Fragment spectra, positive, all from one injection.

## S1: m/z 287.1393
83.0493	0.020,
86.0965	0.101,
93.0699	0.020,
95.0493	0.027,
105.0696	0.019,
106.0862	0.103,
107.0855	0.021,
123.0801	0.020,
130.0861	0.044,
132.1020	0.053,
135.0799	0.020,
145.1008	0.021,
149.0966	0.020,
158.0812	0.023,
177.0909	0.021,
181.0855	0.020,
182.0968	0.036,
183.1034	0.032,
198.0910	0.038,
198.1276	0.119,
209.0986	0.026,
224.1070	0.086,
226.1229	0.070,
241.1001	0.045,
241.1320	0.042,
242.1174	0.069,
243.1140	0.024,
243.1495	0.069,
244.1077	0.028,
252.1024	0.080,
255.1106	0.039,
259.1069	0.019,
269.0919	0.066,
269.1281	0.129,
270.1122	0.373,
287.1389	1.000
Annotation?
Ion formula C16H19N2O3+; adduct and structure open. (p = 1.00). It comes off at 262 s.
Annotated peaks: 287.1389 C16H19N2O3+ (precursor); 270.1122 C16H16NO3+ (loss of NH3); 269.1281 C16H17N2O2+ (loss of H2O); 259.1069 C14H15N2O3+ (loss of C2H4); 252.1024 C16H14NO2+ (loss of H2O + NH3); 243.1495 C15H19N2O+ (loss of CO2); 242.1174 C15H16NO2+ (loss of CH3NO); 226.1229 C15H16NO+ (loss of CH3NO2); 224.1070 C15H14NO+ (loss of CH5NO2); 198.1276 C14H16N+ (loss of C2H3NO3); 198.0910 C13H12NO+ (loss of C3H7NO2); 182.0968 C13H12N+; 181.0855 C10H13O3+; 177.0909 C11H13O2+; 158.0812 C7H12NO3+; 149.0966 C10H13O+; 145.1008 C11H13+; 135.0799 C9H11O+; 132.1020 C6H14NO2+; 130.0861 C6H12NO2+; 123.0801 C8H11O+; 107.0855 C8H11+; 106.0862 C4H12NO2+; 105.0696 C8H9+; 95.0493 C6H7O+; 93.0699 C7H9+; 86.0965 C5H12N+; 83.0493 C5H7O+

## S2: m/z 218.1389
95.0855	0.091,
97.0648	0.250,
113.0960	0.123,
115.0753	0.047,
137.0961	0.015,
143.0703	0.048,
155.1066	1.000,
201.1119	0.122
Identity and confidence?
Ion formula C10H20NO4+; adduct and structure open. (p = 1.00). It comes off at 263 s.
Annotated peaks: 201.1119 C10H17O4+ (loss of NH3); 155.1066 C9H15O2+ (loss of CH5NO2); 143.0703 C7H11O3+ (loss of C3H9NO); 115.0753 C6H11O2+; 113.0960 C7H13O+; 97.0648 C6H9O+; 95.0855 C7H11+

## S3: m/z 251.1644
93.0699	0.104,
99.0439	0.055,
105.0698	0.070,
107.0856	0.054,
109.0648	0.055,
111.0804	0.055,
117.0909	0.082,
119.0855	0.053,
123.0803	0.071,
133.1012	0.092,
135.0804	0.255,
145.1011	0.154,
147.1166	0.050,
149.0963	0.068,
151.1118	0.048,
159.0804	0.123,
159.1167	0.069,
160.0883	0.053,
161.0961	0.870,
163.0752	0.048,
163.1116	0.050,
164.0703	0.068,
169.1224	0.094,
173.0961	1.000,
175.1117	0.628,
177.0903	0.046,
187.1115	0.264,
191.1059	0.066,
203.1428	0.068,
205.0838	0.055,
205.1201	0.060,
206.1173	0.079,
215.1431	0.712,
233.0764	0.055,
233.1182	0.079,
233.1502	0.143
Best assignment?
Ion formula C15H23O3+; adduct and structure open. (p = 1.00). It comes off at 264 s.
Annotated peaks: 215.1431 C15H19O+ (loss of 2 H2O); 203.1428 C14H19O+ (loss of CH4O2); 191.1059 C12H15O2+ (loss of C3H8O); 187.1115 C13H15O+ (loss of C2H8O2); 177.0903 C11H13O2+ (loss of C4H10O); 175.1117 C12H15O+ (loss of C3H8O2); 173.0961 C12H13O+ (loss of C3H10O2); 169.1224 C10H17O2+ (loss of C5H6O); 163.1116 C11H15O+ (loss of C4H8O2); 163.0752 C10H11O2+ (loss of C5H12O); 161.0961 C11H13O+ (loss of C4H10O2); 159.1167 C12H15+ (loss of C3H8O3); 151.1118 C10H15O+; 149.0963 C10H13O+; 147.1166 C11H15+; 145.1011 C11H13+; 135.0804 C9H11O+; 133.1012 C10H13+; 123.0803 C8H11O+; 119.0855 C9H11+; 117.0909 C6H13O2+; 111.0804 C7H11O+; 109.0648 C7H9O+; 107.0856 C8H11+; 105.0698 C8H9+; 99.0439 C5H7O2+; 93.0699 C7H9+

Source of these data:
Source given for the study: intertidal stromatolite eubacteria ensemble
MS platform: Q Exactive
Study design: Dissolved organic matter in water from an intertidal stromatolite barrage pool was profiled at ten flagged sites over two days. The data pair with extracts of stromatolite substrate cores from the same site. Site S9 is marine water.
Material: pool water (dissolved organic matter)
Setting: stromatolite barrage pool
Method: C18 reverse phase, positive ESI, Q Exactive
Site: S2
Study: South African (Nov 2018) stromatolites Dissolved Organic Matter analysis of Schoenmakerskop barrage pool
